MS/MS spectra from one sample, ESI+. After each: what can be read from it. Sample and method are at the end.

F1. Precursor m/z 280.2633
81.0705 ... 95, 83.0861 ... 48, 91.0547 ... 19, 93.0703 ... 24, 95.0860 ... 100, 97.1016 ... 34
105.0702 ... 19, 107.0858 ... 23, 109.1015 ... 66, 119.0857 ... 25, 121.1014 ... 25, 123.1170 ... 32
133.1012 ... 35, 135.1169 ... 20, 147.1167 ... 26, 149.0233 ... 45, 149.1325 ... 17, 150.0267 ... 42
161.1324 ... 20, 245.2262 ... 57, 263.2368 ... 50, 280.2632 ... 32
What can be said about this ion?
The ion is C18H34NO+. Estimated probability 0.99. Eluted at 10.1 min.
Annotated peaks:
  280.2632 = precursor
  263.2368 = C18H31O+ loss of NH3
  245.2262 = C18H29+ loss of H2O + NH3
  149.1325 = C11H17+
  147.1167 = C11H15+
  135.1169 = C10H15+
  133.1012 = C10H13+
  123.1170 = C9H15+
  121.1014 = C9H13+
  119.0857 = C9H11+
  109.1015 = C8H13+
  107.0858 = C8H11+
  105.0702 = C8H9+
  97.1016 = C7H13+
  95.0860 = C7H11+
  93.0703 = C7H9+
  91.0547 = C7H7+
  83.0861 = C6H11+
  81.0705 = C6H9+

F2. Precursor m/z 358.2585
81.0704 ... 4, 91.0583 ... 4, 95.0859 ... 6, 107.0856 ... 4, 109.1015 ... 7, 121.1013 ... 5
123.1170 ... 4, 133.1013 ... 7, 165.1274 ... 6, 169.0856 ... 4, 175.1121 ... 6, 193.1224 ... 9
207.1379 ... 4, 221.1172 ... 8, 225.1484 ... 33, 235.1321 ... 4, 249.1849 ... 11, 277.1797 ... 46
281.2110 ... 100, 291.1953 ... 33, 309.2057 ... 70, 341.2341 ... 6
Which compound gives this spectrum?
The ion is C19H36NO5+. Estimated probability 1.00. Eluted at 10.3 min.
Annotated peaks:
  309.2057 = C18H29O4+ loss of CH7NO
  291.1953 = C18H27O3+ loss of CH9NO2
  281.2110 = C17H29O3+ loss of C2H7NO2
  277.1797 = C17H25O3+ loss of C2H11NO2
  249.1849 = C16H25O2+
  225.1484 = C13H21O3+
  193.1224 = C12H17O2+
  175.1121 = C12H15O+
  165.1274 = C11H17O+
  133.1013 = C10H13+
  123.1170 = C9H15+
  121.1013 = C9H13+
  109.1015 = C8H13+
  95.0859 = C7H11+

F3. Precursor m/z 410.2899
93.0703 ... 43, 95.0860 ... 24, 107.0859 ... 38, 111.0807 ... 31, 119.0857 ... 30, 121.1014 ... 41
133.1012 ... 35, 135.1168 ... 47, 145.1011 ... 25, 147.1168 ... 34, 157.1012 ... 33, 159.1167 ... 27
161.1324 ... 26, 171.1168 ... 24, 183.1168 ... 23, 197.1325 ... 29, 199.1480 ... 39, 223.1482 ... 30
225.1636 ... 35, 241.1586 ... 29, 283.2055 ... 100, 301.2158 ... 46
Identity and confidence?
The ion is C23H40NO5+. Estimated probability 0.96. Eluted at 10.1 min.
Annotated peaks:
  301.2158 = C20H29O2+
  283.2055 = C20H27O+
  225.1636 = C17H21+
  223.1482 = C17H19+
  199.1480 = C15H19+
  197.1325 = C15H17+
  183.1168 = C14H15+
  171.1168 = C13H15+
  161.1324 = C12H17+
  159.1167 = C12H15+
  157.1012 = C12H13+
  147.1168 = C11H15+
  145.1011 = C11H13+
  135.1168 = C10H15+
  133.1012 = C10H13+
  121.1014 = C9H13+
  119.0857 = C9H11+
  111.0807 = C7H11O+
  107.0859 = C8H11+
  95.0860 = C7H11+
  93.0703 = C7H9+

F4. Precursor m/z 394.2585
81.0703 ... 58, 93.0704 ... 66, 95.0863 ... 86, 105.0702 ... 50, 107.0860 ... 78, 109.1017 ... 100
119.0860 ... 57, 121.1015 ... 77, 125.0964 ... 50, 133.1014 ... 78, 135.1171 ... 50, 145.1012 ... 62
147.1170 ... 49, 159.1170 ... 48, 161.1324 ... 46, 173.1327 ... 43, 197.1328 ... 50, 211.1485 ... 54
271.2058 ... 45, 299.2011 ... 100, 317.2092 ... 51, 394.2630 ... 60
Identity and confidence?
Likely formula C22H32O5 ([M+NH4]+, ion C22H36NO5+). Estimated probability 0.94. Eluted at 10.2 min.
Annotated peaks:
  394.2630 = precursor
  299.2011 = C20H27O2+ loss of C2H9NO3
  271.2058 = C19H27O+
  211.1485 = C16H19+
  197.1328 = C15H17+
  173.1327 = C13H17+
  161.1324 = C12H17+
  159.1170 = C12H15+
  147.1170 = C11H15+
  145.1012 = C11H13+
  135.1171 = C10H15+
  133.1014 = C10H13+
  125.0964 = C8H13O+
  121.1015 = C9H13+
  119.0860 = C9H11+
  109.1017 = C8H13+
  107.0860 = C8H11+
  105.0702 = C8H9+
  95.0863 = C7H11+
  93.0704 = C7H9+
  81.0703 = C6H9+

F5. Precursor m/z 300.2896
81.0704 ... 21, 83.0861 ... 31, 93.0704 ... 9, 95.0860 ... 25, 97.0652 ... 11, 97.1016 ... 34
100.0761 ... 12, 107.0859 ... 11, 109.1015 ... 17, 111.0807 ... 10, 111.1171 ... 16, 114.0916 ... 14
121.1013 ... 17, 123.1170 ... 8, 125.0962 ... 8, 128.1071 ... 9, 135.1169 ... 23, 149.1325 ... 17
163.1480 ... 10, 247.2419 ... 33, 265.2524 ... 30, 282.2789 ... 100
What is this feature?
The ion is C18H38NO2+. Estimated probability 1.00. Eluted at 10.2 min.
Annotated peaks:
  282.2789 = C18H36NO+ loss of H2O
  265.2524 = C18H33O+ loss of H2O + NH3
  247.2419 = C18H31+ loss of 2 H2O + NH3
  163.1480 = C12H19+
  149.1325 = C11H17+
  135.1169 = C10H15+
  128.1071 = C7H14NO+
  125.0962 = C8H13O+
  123.1170 = C9H15+
  121.1013 = C9H13+
  114.0916 = C6H12NO+
  111.1171 = C8H15+
  111.0807 = C7H11O+
  109.1015 = C8H13+
  107.0859 = C8H11+
  100.0761 = C5H10NO+
  97.1016 = C7H13+
  97.0652 = C6H9O+
  95.0860 = C7H11+
  93.0704 = C7H9+
  83.0861 = C6H11+
  81.0704 = C6H9+

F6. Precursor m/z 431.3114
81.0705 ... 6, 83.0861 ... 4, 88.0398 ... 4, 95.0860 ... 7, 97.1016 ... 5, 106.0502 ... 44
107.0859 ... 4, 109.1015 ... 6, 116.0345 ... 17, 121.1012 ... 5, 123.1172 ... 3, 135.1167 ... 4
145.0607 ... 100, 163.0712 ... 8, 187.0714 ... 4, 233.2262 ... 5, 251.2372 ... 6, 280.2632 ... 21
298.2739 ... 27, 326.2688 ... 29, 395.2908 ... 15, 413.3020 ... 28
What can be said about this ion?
Likely formula C22H42N2O6 ([M+H]+, ion C22H43N2O6+). Class: Carboxylic acids and derivatives. Estimated probability 0.98. Eluted at 10.3 min.
Chance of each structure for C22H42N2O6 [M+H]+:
  N-3-hydroxy-13-methyl-hexadecanoyl glycyl-serine, CC(C)CCCCCCCCCCCC(O)CC(=O)NCC(=O)NC(CO)C(=O)O, p=30%
  CCCCCCCCCCCCCCC(O)CC(=O)NCC(=O)NC(CO)C(=O)O (in silico), p=3%
  CCCC(C)CCCCCCCCCC(O)CC(=O)NCC(=O)NC(CO)C(=O)O, p=3%
  not listed, p=64%
Annotated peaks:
  413.3020 = C22H41N2O5+ loss of H2O
  395.2908 = C22H39N2O4+ loss of 2 H2O
  326.2688 = C19H36NO3+
  298.2739 = C18H36NO2+
  280.2632 = C18H34NO+
  251.2372 = C17H31O+
  233.2262 = C17H29+
  187.0714 = C7H11N2O4+
  163.0712 = C5H11N2O4+
  145.0607 = C5H9N2O3+
  121.1012 = C9H13+
  116.0345 = C4H6NO3+
  109.1015 = C8H13+
  106.0502 = C3H8NO3+
  97.1016 = C7H13+
  95.0860 = C7H11+
  88.0398 = C3H6NO2+
  81.0705 = C6H9+

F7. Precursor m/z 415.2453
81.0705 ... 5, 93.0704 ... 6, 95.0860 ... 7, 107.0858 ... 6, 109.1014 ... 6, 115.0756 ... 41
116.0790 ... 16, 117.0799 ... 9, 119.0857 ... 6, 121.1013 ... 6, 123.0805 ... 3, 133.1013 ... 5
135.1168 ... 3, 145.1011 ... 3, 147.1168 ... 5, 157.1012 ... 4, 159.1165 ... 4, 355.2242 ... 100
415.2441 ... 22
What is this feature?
Likely formula C23H36O5 ([M+Na]+, ion C23H36NaO5+). Estimated probability 0.97. Eluted at 10.2 min.
Annotated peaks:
  415.2441 = precursor
  355.2242 = C21H32NaO3+ loss of C2H4O2
  159.1165 = C12H15+
  157.1012 = C12H13+
  147.1168 = C11H15+
  133.1013 = C10H13+
  121.1013 = C9H13+
  119.0857 = C9H11+
  115.0756 = C6H11O2+
  109.1014 = C8H13+
  107.0858 = C8H11+
  95.0860 = C7H11+
  93.0704 = C7H9+
  81.0705 = C6H9+

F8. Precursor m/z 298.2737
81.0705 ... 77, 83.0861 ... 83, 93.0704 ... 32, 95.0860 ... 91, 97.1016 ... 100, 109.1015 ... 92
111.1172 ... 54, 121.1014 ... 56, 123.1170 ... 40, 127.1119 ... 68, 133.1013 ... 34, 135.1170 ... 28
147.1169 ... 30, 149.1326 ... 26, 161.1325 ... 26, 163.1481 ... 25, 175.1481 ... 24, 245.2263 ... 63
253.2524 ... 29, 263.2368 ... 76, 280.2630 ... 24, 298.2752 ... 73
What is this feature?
The ion is C18H36NO2+. Class: Fatty Acyls. Estimated probability 1.00. Eluted at 10.4 min.
Annotated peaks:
  298.2752 = precursor
  280.2630 = C18H34NO+ loss of H2O
  263.2368 = C18H31O+ loss of H2O + NH3
  253.2524 = C17H33O+ loss of CH3NO
  245.2263 = C18H29+ loss of 2 H2O + NH3
  163.1481 = C12H19+
  161.1325 = C12H17+
  149.1326 = C11H17+
  147.1169 = C11H15+
  135.1170 = C10H15+
  133.1013 = C10H13+
  127.1119 = C8H15O+
  123.1170 = C9H15+
  121.1014 = C9H13+
  111.1172 = C8H15+
  109.1015 = C8H13+
  97.1016 = C7H13+
  95.0860 = C7H11+
  93.0704 = C7H9+
  83.0861 = C6H11+
  81.0705 = C6H9+

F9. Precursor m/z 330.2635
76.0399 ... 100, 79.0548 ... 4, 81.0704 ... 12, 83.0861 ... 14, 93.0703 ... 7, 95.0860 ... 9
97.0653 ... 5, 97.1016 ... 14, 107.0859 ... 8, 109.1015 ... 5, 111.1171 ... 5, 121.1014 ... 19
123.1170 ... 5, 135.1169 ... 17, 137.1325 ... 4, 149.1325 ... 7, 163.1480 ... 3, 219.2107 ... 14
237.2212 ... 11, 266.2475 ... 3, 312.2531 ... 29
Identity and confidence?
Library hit: 3-hydroxyhexadecanoyl glycine; C18H35NO4; [M+H]+; CCCCCCCCCCCCCC(O)CC(=O)NCC(=O)O. The spectrum does not place double bonds or branches. (Organic acids and derivatives > Carboxylic acids and derivatives). Eluted at 10.4 min.
Annotated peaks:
  312.2531 = C18H34NO3+ loss of H2O
  266.2475 = C17H32NO+ loss of CH2O2 + H2O
  237.2212 = C16H29O+ loss of C2H7NO3
  219.2107 = C16H27+
  163.1480 = C12H19+
  149.1325 = C11H17+
  137.1325 = C10H17+
  135.1169 = C10H15+
  123.1170 = C9H15+
  121.1014 = C9H13+
  111.1171 = C8H15+
  109.1015 = C8H13+
  107.0859 = C8H11+
  97.1016 = C7H13+
  97.0653 = C6H9O+
  95.0860 = C7H11+
  93.0703 = C7H9+
  83.0861 = C6H11+
  81.0704 = C6H9+
  79.0548 = C6H7+
  76.0399 = C2H6NO2+

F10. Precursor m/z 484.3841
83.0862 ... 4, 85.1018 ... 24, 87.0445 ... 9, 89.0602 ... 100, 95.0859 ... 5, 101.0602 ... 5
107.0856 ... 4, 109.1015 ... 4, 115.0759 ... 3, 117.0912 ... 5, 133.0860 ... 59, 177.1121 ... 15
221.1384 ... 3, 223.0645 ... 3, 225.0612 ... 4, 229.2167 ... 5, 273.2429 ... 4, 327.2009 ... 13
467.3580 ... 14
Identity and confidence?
Likely formula C24H50O8 ([M+NH4]+, ion C24H54NO8+). Class: Organooxygen compounds. Estimated probability 0.99. Eluted at 10.3 min.
Chance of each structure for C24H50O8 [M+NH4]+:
  CCCCCCCCCCOCCOCCOCCOCCOCCOCCOCCO, p=50%
  not listed, p=50%
Annotated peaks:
  467.3580 = C24H51O8+ loss of NH3
  327.2009 = C14H31O8+
  229.2167 = C14H29O2+
  177.1121 = C8H17O4+
  133.0860 = C6H13O3+
  117.0912 = C6H13O2+
  101.0602 = C5H9O2+
  95.0859 = C7H11+
  89.0602 = C4H9O2+
  87.0445 = C4H7O2+
  85.1018 = C6H13+
  83.0862 = C6H11+

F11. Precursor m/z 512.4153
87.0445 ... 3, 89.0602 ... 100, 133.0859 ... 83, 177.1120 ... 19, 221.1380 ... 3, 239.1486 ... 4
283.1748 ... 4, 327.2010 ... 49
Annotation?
Likely formula C26H54O8 ([M+NH4]+, ion C26H58NO8+). Class: Organooxygen compounds. Estimated probability 0.96. Eluted at 10.6 min.
Chance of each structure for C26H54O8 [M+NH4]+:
  Dodecylheptaglycol, CCCCCCCCCCCCOCCOCCOCCOCCOCCOCCOCCO, p=30%
  CCCCCCCCCCC(C)OCCOCCOCCOCCOCCOCCOCCO (in silico), p=5%
  not listed, p=65%
Annotated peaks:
  327.2010 = C14H31O8+
  283.1748 = C12H27O7+
  239.1486 = C10H23O6+
  177.1120 = C8H17O4+
  133.0859 = C6H13O3+
  89.0602 = C4H9O2+

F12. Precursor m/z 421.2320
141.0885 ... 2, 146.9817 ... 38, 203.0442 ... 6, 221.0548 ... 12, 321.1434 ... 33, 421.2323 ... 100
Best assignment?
Likely formula C18H39O7P ([M+Na]+, ion C18H39NaO7P+). Class: Organic phosphoric acids and derivatives. Estimated probability 1.00. Eluted at 10.4 min.
Chance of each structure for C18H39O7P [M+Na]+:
  Tri(butoxyethyl)phosphate, CCCCOCCOP(=O)(OCCOCCCC)OCCOCCCC, p=17%
  not listed, p=83%
Annotated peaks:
  421.2323 = precursor
  321.1434 = C12H27NaO6P+
  221.0548 = C6H15NaO5P+
  203.0442 = C6H13NaO4P+
  146.9817 = C2H5NaO4P+
  141.0885 = C6H14NaO2+

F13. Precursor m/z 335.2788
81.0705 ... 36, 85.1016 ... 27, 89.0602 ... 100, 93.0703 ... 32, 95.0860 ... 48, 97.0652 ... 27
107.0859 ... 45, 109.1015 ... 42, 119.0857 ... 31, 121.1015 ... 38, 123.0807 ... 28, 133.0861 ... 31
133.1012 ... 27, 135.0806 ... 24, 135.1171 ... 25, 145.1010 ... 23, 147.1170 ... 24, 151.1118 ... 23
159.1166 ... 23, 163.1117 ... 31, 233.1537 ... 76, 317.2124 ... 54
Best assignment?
Likely formula C18H38O5 ([M+H]+, ion C18H39O5+). Class: Organooxygen compounds. Estimated probability 0.95. Eluted at 10.4 min.
Chance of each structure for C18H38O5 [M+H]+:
  2-[2-[2-(2-decoxyethoxy)ethoxy]ethoxy]ethanol, CCCCCCCCCCOCCOCCOCCOCCO, p=14%
  not listed, p=86%
Annotated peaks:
  163.1117 = C11H15O+
  159.1166 = C12H15+
  151.1118 = C10H15O+
  147.1170 = C11H15+
  145.1010 = C11H13+
  135.1171 = C10H15+
  135.0806 = C9H11O+
  133.1012 = C10H13+
  123.0807 = C8H11O+
  121.1015 = C9H13+
  119.0857 = C9H11+
  109.1015 = C8H13+
  107.0859 = C8H11+
  97.0652 = C6H9O+
  95.0860 = C7H11+
  93.0703 = C7H9+
  85.1016 = C6H13+
  81.0705 = C6H9+

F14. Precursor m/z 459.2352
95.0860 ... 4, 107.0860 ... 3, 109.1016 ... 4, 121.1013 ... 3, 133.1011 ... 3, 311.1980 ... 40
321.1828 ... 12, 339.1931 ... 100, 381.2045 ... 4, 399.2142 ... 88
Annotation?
Likely formula C24H36O7 ([M+Na]+, ion C24H36NaO7+). Class: Prenol lipids. Estimated probability 0.96. Eluted at 10.5 min.
Annotated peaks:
  399.2142 = C22H32NaO5+ loss of C2H4O2
  339.1931 = C20H28NaO3+
  321.1828 = C20H26NaO2+
  311.1980 = C19H28NaO2+
  95.0860 = C7H11+

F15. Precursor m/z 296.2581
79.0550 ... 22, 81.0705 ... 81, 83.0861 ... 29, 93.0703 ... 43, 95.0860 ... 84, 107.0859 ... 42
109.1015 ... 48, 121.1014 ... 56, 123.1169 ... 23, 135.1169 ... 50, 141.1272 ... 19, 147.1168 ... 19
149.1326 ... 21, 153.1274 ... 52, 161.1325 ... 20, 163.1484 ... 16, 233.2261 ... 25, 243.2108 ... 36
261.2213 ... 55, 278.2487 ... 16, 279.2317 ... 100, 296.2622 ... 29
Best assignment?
The ion is C18H34NO2+. Estimated probability 1.00. Eluted at 10.3 min.
Annotated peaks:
  296.2622 = precursor
  279.2317 = C18H31O2+ loss of NH3
  278.2487 = C18H32NO+ loss of H2O
  261.2213 = C18H29O+ loss of H2O + NH3
  243.2108 = C18H27+ loss of 2 H2O + NH3
  233.2261 = C17H29+ loss of CH5NO2
  163.1484 = C12H19+
  161.1325 = C12H17+
  153.1274 = C10H17O+
  149.1326 = C11H17+
  147.1168 = C11H15+
  141.1272 = C9H17O+
  135.1169 = C10H15+
  123.1169 = C9H15+
  121.1014 = C9H13+
  109.1015 = C8H13+
  107.0859 = C8H11+
  95.0860 = C7H11+
  93.0703 = C7H9+
  83.0861 = C6H11+
  81.0705 = C6H9+
  79.0550 = C6H7+

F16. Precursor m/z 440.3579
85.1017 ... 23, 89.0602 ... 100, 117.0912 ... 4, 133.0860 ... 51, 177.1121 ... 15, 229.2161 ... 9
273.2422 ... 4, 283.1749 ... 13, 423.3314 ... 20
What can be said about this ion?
Likely formula C22H46O7 ([M+NH4]+, ion C22H50NO7+). Class: Organooxygen compounds. Estimated probability 1.00. Eluted at 10.3 min.
Chance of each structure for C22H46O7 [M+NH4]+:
  CCCCCCCCCCOCCOCCOCCOCCOCCOCCO, p=45%
  CC(C)CCCCCCCOCCOCCOCCOCCOCCOCCO, p=6%
  not listed, p=49%
Annotated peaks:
  423.3314 = C22H47O7+ loss of NH3
  283.1749 = C12H27O7+
  229.2161 = C14H29O2+
  177.1121 = C8H17O4+
  133.0860 = C6H13O3+
  89.0602 = C4H9O2+
  85.1017 = C6H13+

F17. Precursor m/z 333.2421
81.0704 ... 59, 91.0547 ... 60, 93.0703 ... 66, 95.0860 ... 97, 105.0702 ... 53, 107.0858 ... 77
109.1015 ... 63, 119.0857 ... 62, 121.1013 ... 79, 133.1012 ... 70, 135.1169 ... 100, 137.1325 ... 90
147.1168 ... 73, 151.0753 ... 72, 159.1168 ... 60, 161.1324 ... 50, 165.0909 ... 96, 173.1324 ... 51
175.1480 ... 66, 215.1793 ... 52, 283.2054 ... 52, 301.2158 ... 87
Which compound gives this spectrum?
The ion is C21H33O3+. Estimated probability 0.99. Eluted at 10.5 min.
Annotated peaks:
  301.2158 = C20H29O2+ loss of CH4O
  283.2054 = C20H27O+ loss of CH6O2
  215.1793 = C16H23+
  175.1480 = C13H19+
  173.1324 = C13H17+
  165.0909 = C10H13O2+
  161.1324 = C12H17+
  159.1168 = C12H15+
  151.0753 = C9H11O2+
  147.1168 = C11H15+
  137.1325 = C10H17+
  135.1169 = C10H15+
  133.1012 = C10H13+
  121.1013 = C9H13+
  119.0857 = C9H11+
  109.1015 = C8H13+
  107.0858 = C8H11+
  105.0702 = C8H9+
  95.0860 = C7H11+
  93.0703 = C7H9+
  91.0547 = C7H7+
  81.0704 = C6H9+

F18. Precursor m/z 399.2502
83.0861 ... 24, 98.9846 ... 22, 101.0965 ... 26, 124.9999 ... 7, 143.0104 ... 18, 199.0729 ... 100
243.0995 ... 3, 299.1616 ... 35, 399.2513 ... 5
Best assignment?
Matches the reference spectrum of Tri(butoxyethyl)phosphate. Formula C18H39O7P, ion [M+H]+, structure CCCCOCCOP(=O)(OCCOCCCC)OCCOCCCC. Belongs to Organic acids and derivatives > Organic phosphoric acids and derivatives. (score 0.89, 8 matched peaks). Eluted at 10.4 min.
Annotated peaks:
  399.2513 = precursor
  299.1616 = C12H28O6P+
  243.0995 = C8H20O6P+
  199.0729 = C6H16O5P+
  143.0104 = C2H8O5P+
  124.9999 = C2H6O4P+
  101.0965 = C6H13O+
  98.9846 = H4O4P+
  83.0861 = C6H11+

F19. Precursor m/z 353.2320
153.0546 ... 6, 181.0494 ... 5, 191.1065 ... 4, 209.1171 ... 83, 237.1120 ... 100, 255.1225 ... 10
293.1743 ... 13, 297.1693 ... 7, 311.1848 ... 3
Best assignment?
Best ion formula, uncertain: C20H33O5+. Estimated probability 0.83. Eluted at 10.5 min.
Annotated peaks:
  297.1693 = C16H25O5+ loss of C4H8
  293.1743 = C17H25O4+ loss of C3H8O
  255.1225 = C13H19O5+ loss of C7H14
  237.1120 = C13H17O4+
  209.1171 = C12H17O3+
  191.1065 = C12H15O2+
  181.0494 = C9H9O4+
  153.0546 = C8H9O3+

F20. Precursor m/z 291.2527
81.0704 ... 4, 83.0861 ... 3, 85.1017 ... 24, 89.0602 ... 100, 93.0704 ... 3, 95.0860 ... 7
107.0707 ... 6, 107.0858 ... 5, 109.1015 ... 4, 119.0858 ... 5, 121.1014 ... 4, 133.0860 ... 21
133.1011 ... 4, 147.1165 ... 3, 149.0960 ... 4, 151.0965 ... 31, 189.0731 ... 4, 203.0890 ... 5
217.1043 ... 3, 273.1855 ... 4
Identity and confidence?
Likely formula C16H34O4 ([M+H]+, ion C16H35O4+). Class: Organooxygen compounds. Estimated probability 0.94. Eluted at 10.4 min.
Chance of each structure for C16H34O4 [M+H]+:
  2-[2-(2-decoxyethoxy)ethoxy]ethanol, CCCCCCCCCCOCCOCCOCCO, p=30%
  2-[2-[2-(8-methylnonoxy)ethoxy]ethoxy]ethanol, CC(C)CCCCCCCOCCOCCOCCO, p=16%
  2-[2-[2-(7-methylnonoxy)ethoxy]ethoxy]ethanol, CCC(C)CCCCCCOCCOCCOCCO, p=6%
  2-[2-[2-(3-methylnonoxy)ethoxy]ethoxy]ethanol, CCCCCCC(C)CCOCCOCCOCCO, p=6%
  not listed, p=42%
Annotated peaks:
  151.0965 = C6H15O4+
  119.0858 = C9H11+
  109.1015 = C8H13+
  107.0858 = C8H11+
  107.0707 = C4H11O3+
  95.0860 = C7H11+
  85.1017 = C6H13+

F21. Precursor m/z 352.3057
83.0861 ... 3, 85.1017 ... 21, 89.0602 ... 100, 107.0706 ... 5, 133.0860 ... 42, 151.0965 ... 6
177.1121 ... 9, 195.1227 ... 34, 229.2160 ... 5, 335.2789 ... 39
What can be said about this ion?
Likely formula C18H38O5 ([M+NH4]+, ion C18H42NO5+). Class: Organooxygen compounds. Estimated probability 0.99. Eluted at 10.3 min.
Chance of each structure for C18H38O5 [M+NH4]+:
  2-[2-[2-(2-decoxyethoxy)ethoxy]ethoxy]ethanol, CCCCCCCCCCOCCOCCOCCOCCO, p=37%
  2-[2-[2-[2-(8-methylnonoxy)ethoxy]ethoxy]ethoxy]ethanol, CC(C)CCCCCCCOCCOCCOCCOCCO, p=5%
  not listed, p=58%
Annotated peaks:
  335.2789 = C18H39O5+ loss of NH3
  195.1227 = C8H19O5+
  151.0965 = C6H15O4+
  107.0706 = C4H11O3+
  85.1017 = C6H13+

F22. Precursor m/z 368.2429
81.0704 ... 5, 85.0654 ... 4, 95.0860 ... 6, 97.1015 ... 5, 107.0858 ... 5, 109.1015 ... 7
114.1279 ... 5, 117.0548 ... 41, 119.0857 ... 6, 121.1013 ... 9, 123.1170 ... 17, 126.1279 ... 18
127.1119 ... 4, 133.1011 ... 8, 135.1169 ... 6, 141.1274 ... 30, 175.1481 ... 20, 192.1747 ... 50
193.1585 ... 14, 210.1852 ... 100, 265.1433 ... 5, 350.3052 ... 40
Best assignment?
The ion is C20H34NO5+. Estimated probability 1.00. Eluted at 10.2 min.
Annotated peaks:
  265.1433 = C15H21O4+
  210.1852 = C13H24NO+
  193.1585 = C13H21O+
  192.1747 = C13H22N+
  175.1481 = C13H19+
  141.1274 = C9H17O+
  135.1169 = C10H15+
  133.1011 = C10H13+
  127.1119 = C8H15O+
  123.1170 = C9H15+
  121.1013 = C9H13+
  119.0857 = C9H11+
  117.0548 = C5H9O3+
  109.1015 = C8H13+
  107.0858 = C8H11+
  97.1015 = C7H13+
  95.0860 = C7H11+
  85.0654 = C5H9O+
  81.0704 = C6H9+

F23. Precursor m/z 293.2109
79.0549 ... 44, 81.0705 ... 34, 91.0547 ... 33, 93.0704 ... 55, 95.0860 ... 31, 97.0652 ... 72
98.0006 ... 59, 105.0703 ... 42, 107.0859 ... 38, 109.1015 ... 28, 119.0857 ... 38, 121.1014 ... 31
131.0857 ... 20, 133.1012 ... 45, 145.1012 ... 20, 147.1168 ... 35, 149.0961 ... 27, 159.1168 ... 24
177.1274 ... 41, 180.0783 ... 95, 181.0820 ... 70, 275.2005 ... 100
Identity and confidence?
The ion is C18H29O3+. Estimated probability 1.00. Eluted at 10.2 min.
Annotated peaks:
  275.2005 = C18H27O2+ loss of H2O
  180.0783 = C10H12O3+•
  177.1274 = C12H17O+
  159.1168 = C12H15+
  149.0961 = C10H13O+
  147.1168 = C11H15+
  145.1012 = C11H13+
  133.1012 = C10H13+
  131.0857 = C10H11+
  121.1014 = C9H13+
  119.0857 = C9H11+
  109.1015 = C8H13+
  107.0859 = C8H11+
  105.0703 = C8H9+
  98.0006 = C4H2O3+•
  97.0652 = C6H9O+
  95.0860 = C7H11+
  93.0704 = C7H9+
  91.0547 = C7H7+
  81.0705 = C6H9+
  79.0549 = C6H7+

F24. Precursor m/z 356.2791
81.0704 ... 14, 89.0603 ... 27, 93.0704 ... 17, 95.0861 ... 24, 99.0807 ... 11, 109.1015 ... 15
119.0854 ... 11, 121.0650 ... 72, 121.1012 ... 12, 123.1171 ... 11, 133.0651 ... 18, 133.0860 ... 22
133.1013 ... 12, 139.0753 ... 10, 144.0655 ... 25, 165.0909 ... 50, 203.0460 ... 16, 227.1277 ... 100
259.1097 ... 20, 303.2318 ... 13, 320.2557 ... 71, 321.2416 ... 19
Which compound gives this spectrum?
The ion is C20H38NO4+. Class: Benzene and substituted derivatives. Estimated probability 1.00. Eluted at 10.4 min.
Annotated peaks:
  303.2318 = C20H31O2+ loss of 2 H2O + NH3
  227.1277 = C12H19O4+
  165.0909 = C10H13O2+
  139.0753 = C8H11O2+
  133.1013 = C10H13+
  133.0651 = C9H9O+
  123.1171 = C9H15+
  121.1012 = C9H13+
  121.0650 = C8H9O+
  119.0854 = C9H11+
  109.1015 = C8H13+
  99.0807 = C6H11O+
  95.0861 = C7H11+
  93.0704 = C7H9+
  81.0704 = C6H9+

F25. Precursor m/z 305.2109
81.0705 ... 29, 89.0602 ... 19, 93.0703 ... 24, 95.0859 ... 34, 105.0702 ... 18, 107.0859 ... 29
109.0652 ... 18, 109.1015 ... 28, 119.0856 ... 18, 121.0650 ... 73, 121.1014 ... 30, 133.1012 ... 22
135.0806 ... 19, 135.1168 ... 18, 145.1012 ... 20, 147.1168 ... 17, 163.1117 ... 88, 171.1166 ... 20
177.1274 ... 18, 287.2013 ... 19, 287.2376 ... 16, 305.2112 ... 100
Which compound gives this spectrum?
The ion is C19H29O3+. Estimated probability 1.00. Eluted at 10.5 min.
Annotated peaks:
  305.2112 = precursor
  287.2013 = C19H27O2+ loss of H2O
  177.1274 = C12H17O+
  171.1166 = C13H15+
  163.1117 = C11H15O+
  147.1168 = C11H15+
  145.1012 = C11H13+
  135.1168 = C10H15+
  135.0806 = C9H11O+
  133.1012 = C10H13+
  121.1014 = C9H13+
  121.0650 = C8H9O+
  119.0856 = C9H11+
  109.1015 = C8H13+
  109.0652 = C7H9O+
  107.0859 = C8H11+
  105.0702 = C8H9+
  95.0859 = C7H11+
  93.0703 = C7H9+
  81.0705 = C6H9+

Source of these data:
Source given for the study: environmental samples
Acquired on: Q Exactive
Preparation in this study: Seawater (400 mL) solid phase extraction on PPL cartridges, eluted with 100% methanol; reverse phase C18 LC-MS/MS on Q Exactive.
Method: C18 reverse phase, Q Exactive
Extract: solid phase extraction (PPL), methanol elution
Setting: nearshore
Depth (m): 11
Material: seawater dissolved organic matter
Study: DOM samples from Aruba 2019
Repository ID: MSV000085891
